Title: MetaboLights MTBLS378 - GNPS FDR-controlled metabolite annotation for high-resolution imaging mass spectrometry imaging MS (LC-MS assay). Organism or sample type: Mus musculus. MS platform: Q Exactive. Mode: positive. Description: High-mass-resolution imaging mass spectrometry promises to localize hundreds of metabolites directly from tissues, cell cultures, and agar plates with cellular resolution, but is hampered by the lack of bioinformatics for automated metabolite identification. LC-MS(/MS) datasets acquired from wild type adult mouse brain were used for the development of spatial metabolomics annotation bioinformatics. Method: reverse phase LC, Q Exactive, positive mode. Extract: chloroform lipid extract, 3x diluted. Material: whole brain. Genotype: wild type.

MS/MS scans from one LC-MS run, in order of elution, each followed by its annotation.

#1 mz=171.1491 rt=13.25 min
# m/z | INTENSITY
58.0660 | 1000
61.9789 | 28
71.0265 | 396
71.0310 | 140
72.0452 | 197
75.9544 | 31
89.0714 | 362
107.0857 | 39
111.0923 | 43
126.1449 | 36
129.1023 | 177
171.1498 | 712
Ion formula C9H19N2O+; adduct and structure open. Confidence 1.00.
Peaks: 58.0660 = C3H8N+ (C6H11NO lost); 72.0452 = C3H6NO+ (C6H13N lost); 89.0714 = C3H9N2O+ (C6H10 lost); 111.0923 = C6H11N2+ (C3H8O lost); 129.1023 = C6H13N2O+ (C3H6 lost); 171.1498 = C9H19N2O+ precursor

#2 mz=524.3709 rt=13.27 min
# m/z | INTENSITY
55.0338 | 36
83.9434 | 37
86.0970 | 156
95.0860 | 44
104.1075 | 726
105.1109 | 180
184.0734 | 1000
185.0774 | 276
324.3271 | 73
Level 3: LPC 18:0 | C26H54NO7P | [M+H]+.
Peaks: 86.0970 = C5H12N+; 95.0860 = C7H11+; 104.1075 = C5H14NO+; 324.3271 = C21H42NO+

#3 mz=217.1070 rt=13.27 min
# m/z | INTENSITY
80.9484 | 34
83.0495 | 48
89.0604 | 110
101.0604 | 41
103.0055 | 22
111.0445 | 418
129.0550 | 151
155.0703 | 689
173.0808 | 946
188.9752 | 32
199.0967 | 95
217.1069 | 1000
Ion formula C10H17O5+; adduct and structure open. Confidence 0.99.
Peaks: 83.0495 = C5H7O+ (C5H10O4 lost); 89.0604 = C4H9O2+ (C6H8O3 lost); 101.0604 = C5H9O2+ (C5H8O3 lost); 111.0445 = C6H7O2+ (C4H10O3 lost); 129.0550 = C6H9O3+ (C4H8O2 lost); 155.0703 = C8H11O3+ (C2H6O2 lost); 173.0808 = C8H13O4+ (C2H4O lost); 199.0967 = C10H15O4+ (H2O lost); 217.1069 = C10H17O5+ precursor

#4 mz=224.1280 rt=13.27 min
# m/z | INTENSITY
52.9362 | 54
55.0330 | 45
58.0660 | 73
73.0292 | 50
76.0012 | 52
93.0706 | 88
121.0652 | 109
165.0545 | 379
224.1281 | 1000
Ion formula C12H18NO3+; adduct and structure open. Confidence 0.99.
Peaks: 58.0660 = C3H8N+ (C9H10O3 lost); 73.0292 = C3H5O2+ (C9H13NO lost); 93.0706 = C7H9+ (C5H9NO3 lost); 121.0652 = C8H9O+ (C4H9NO2 lost); 165.0545 = C9H9O3+ (C3H9N lost); 224.1281 = C12H18NO3+ precursor

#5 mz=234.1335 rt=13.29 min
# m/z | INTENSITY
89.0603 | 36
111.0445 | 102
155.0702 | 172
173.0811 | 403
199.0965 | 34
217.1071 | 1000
Ion formula C10H20NO5+; adduct and structure open. Confidence 1.00.
Peaks: 111.0445 = C6H7O2+ (C4H13NO3 lost); 155.0702 = C8H11O3+ (C2H9NO2 lost); 173.0811 = C8H13O4+ (C2H7NO lost); 217.1071 = C10H17O5+ (NH3 lost)

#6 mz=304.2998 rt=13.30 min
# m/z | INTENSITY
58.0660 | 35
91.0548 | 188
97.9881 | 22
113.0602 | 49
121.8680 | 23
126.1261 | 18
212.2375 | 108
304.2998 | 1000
[M]+ of C21H38N: Benzododecinium, CCCCCCCCCCCC[N+](C)(C)Cc1ccccc1, or an isomer much like it. Class: Benzene and substituted derivatives. Confidence 0.95.
Peaks: 58.0660 = C3H8N+; 91.0548 = C7H7+; 212.2375 = C14H30N+ (C7H8 lost); 304.2998 = C21H38N+ precursor
Possible structures for C21H38N [M]+ (probability): Benzododecinium, CCCCCCCCCCCC[N+](C)(C)Cc1ccccc1 (48%); not listed (52%)

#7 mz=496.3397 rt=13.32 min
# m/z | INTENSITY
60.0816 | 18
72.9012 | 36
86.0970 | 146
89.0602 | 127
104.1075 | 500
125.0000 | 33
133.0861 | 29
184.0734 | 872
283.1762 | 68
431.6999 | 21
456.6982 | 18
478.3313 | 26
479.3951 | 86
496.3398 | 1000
Fragments are those of a lysophosphatidylcholine. Mass fits LPC 16:0, C24H50NO7P, as [M+H]+.
Peaks: 86.0970 = C5H12N+; 104.1075 = C5H14NO+; 496.3398 = C24H51NO7P+ precursor

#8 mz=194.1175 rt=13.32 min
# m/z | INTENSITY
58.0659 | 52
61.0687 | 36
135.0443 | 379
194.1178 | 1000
Likely formula C11H15NO2 ([M+H]+, ion C11H16NO2+). Confidence 0.92.
Peaks: 58.0659 = C3H8N+ (C8H8O2 lost); 135.0443 = C8H7O2+ (C3H9N lost); 194.1178 = C11H16NO2+ precursor
Possible structures for C11H15NO2 [M+H]+ (probability): 1,3-Benzodioxolylbutanamine, CCC(N)Cc1ccc2c(c1)OCO2 (12%); CNC(C)Cc1cccc(C(=O)O)c1 (in silico) (9%); not listed (79%)

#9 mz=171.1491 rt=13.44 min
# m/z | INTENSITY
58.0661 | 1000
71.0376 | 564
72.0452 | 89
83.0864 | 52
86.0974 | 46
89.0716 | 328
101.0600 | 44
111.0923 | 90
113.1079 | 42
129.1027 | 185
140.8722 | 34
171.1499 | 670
Ion formula C9H19N2O+; adduct and structure open. Confidence 1.00.
Peaks: 58.0661 = C3H8N+ (C6H11NO lost); 72.0452 = C3H6NO+ (C6H13N lost); 83.0864 = C6H11+ (C3H8N2O lost); 86.0974 = C5H12N+ (C4H7NO lost); 89.0716 = C3H9N2O+ (C6H10 lost); 111.0923 = C6H11N2+ (C3H8O lost); 113.1079 = C6H13N2+ (C3H6O lost); 129.1027 = C6H13N2O+ (C3H6 lost); 171.1499 = C9H19N2O+ precursor

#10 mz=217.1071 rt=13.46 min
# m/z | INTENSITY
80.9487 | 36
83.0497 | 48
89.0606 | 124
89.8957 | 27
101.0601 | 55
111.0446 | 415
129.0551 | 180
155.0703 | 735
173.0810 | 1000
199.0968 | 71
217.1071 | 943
Ion formula C10H17O5+; adduct and structure open. Confidence 0.99.
Peaks: 83.0497 = C5H7O+ (C5H10O4 lost); 89.0606 = C4H9O2+ (C6H8O3 lost); 101.0601 = C5H9O2+ (C5H8O3 lost); 111.0446 = C6H7O2+ (C4H10O3 lost); 129.0551 = C6H9O3+ (C4H8O2 lost); 155.0703 = C8H11O3+ (C2H6O2 lost); 173.0810 = C8H13O4+ (C2H4O lost); 199.0968 = C10H15O4+ (H2O lost); 217.1071 = C10H17O5+ precursor

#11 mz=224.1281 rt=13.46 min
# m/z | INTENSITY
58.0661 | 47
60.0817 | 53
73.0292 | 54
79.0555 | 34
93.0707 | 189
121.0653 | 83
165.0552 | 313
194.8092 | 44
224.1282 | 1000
Ion formula C12H18NO3+; adduct and structure open. Confidence 1.00.
Peaks: 58.0661 = C3H8N+ (C9H10O3 lost); 60.0817 = C3H10N+ (C9H8O3 lost); 73.0292 = C3H5O2+ (C9H13NO lost); 79.0555 = C6H7+ (C6H11NO3 lost); 93.0707 = C7H9+ (C5H9NO3 lost); 121.0653 = C8H9O+ (C4H9NO2 lost); 165.0552 = C9H9O3+ (C3H9N lost); 224.1282 = C12H18NO3+ precursor

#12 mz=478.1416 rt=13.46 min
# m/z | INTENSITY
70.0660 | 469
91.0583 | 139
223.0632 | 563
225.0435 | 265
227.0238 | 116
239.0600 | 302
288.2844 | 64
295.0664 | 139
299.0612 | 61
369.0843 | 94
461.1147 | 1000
No annotation.

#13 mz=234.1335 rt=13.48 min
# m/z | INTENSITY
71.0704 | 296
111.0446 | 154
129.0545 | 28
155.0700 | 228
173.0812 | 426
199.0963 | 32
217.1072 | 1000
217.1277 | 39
Ion formula C10H20NO5+; adduct and structure open. Confidence 1.00.
Peaks: 111.0446 = C6H7O2+ (C4H13NO3 lost); 155.0700 = C8H11O3+ (C2H9NO2 lost); 173.0812 = C8H13O4+ (C2H7NO lost); 217.1072 = C10H17O5+ (NH3 lost)

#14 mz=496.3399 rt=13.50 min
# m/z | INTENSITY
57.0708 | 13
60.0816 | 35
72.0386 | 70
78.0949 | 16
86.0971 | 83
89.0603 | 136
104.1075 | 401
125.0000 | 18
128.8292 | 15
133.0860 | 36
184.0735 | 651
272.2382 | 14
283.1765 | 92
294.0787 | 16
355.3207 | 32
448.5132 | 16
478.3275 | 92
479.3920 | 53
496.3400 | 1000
lysophosphatidylcholine; LPC 16:0; C24H50NO7P; [M+H]+.
Peaks: 60.0816 = C3H10N+; 86.0971 = C5H12N+; 104.1075 = C5H14NO+; 355.3207 = C22H43O3+ (C2H8NO4P lost); 496.3400 = C24H51NO7P+ precursor

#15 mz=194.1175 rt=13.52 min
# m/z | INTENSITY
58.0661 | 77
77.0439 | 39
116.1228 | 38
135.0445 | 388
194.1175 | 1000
Likely formula C11H15NO2 ([M+H]+, ion C11H16NO2+). Confidence 0.91.
Peaks: 58.0661 = C3H8N+ (C8H8O2 lost); 135.0445 = C8H7O2+ (C3H9N lost); 194.1175 = C11H16NO2+ precursor
Possible structures for C11H15NO2 [M+H]+ (probability): 1,3-Benzodioxolylbutanamine, CCC(N)Cc1ccc2c(c1)OCO2 (9%); CNC(C)Cc1cccc(C(=O)O)c1 (in silico) (7%); not listed (84%)

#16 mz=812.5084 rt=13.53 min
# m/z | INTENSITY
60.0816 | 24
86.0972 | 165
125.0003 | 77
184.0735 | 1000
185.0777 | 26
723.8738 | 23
No confident match or formula.

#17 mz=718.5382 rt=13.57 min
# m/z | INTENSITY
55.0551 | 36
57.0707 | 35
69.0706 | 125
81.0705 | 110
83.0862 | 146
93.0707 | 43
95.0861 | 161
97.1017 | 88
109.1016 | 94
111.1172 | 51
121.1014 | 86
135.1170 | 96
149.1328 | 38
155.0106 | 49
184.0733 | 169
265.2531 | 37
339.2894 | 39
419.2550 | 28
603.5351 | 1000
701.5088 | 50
Ion formula C39H77NO8P+; adduct and structure open. Class: Glycerophospholipids. Confidence 0.99.
Peaks: 69.0706 = C5H9+; 81.0705 = C6H9+; 83.0862 = C6H11+; 93.0707 = C7H9+; 95.0861 = C7H11+; 97.1017 = C7H13+; 109.1016 = C8H13+; 111.1172 = C8H15+; 121.1014 = C9H13+; 135.1170 = C10H15+; 155.0106 = C3H8O5P+

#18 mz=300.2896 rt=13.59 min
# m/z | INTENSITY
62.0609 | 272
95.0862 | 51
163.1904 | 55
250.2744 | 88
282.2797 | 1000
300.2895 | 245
Likely formula C18H37NO2 ([M+H]+, ion C18H38NO2+). Confidence 0.74.
Peaks: 62.0609 = C2H8NO+; 95.0862 = C7H11+; 282.2797 = C18H36NO+ (H2O lost); 300.2895 = C18H38NO2+ precursor
Possible structures for C18H37NO2 [M+H]+ (probability): 3-dehydro-sphinganine, CCCCCCCCCCCCCCCC(=O)C(N)CO (14%); 12-hydroxyoctadecanamide, CCCCCCC(O)CCCCCCCCCCC(N)=O (5%); Palmitoylethanolamide, CCCCCCCCCCCCCCCC(=O)NCCO (4%); not listed (77%)

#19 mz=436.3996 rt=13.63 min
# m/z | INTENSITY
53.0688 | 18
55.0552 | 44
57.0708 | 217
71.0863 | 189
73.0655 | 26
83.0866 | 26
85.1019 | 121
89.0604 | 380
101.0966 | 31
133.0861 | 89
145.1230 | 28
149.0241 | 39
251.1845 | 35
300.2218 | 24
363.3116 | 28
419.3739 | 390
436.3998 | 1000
Likely formula C24H50O5 ([M+NH4]+, ion C24H54NO5+). Class: Organooxygen compounds. Confidence 0.92.
Peaks: 55.0552 = C4H7+; 57.0708 = C4H9+; 71.0863 = C5H11+; 73.0655 = C4H9O+; 83.0866 = C6H11+; 85.1019 = C6H13+; 101.0966 = C6H13O+; 145.1230 = C8H17O2+; 363.3116 = C20H43O5+ (C4H11N lost); 419.3739 = C24H51O5+ (NH3 lost); 436.3998 = C24H54NO5+ precursor
Possible structures for C24H50O5 [M+NH4]+ (probability): 2-[2-[2-(2-hexadecoxyethoxy)ethoxy]ethoxy]ethanol, CCCCCCCCCCCCCCCCOCCOCCOCCOCCO (49%); not listed (51%)

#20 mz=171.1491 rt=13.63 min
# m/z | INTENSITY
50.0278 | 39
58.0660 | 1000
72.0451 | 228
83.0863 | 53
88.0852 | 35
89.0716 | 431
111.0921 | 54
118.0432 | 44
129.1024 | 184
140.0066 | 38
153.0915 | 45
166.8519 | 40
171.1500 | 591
Ion formula C9H19N2O+; adduct and structure open. Confidence 1.00.
Peaks: 58.0660 = C3H8N+ (C6H11NO lost); 72.0451 = C3H6NO+ (C6H13N lost); 83.0863 = C6H11+ (C3H8N2O lost); 89.0716 = C3H9N2O+ (C6H10 lost); 111.0921 = C6H11N2+ (C3H8O lost); 129.1024 = C6H13N2O+ (C3H6 lost); 171.1500 = C9H19N2O+ precursor

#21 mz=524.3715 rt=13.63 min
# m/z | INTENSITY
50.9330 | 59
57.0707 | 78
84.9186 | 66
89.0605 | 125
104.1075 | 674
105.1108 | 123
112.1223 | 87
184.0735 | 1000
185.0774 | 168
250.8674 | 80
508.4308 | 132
LPC 18:0, C26H54NO7P, [M+H]+; lysophosphatidylcholine by its class-specific fragments.
Peaks: 57.0707 = C4H9+; 104.1075 = C5H14NO+

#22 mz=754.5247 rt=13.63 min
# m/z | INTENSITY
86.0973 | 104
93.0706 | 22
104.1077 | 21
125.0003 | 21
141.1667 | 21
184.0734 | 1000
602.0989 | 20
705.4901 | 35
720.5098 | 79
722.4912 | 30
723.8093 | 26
Not annotated.
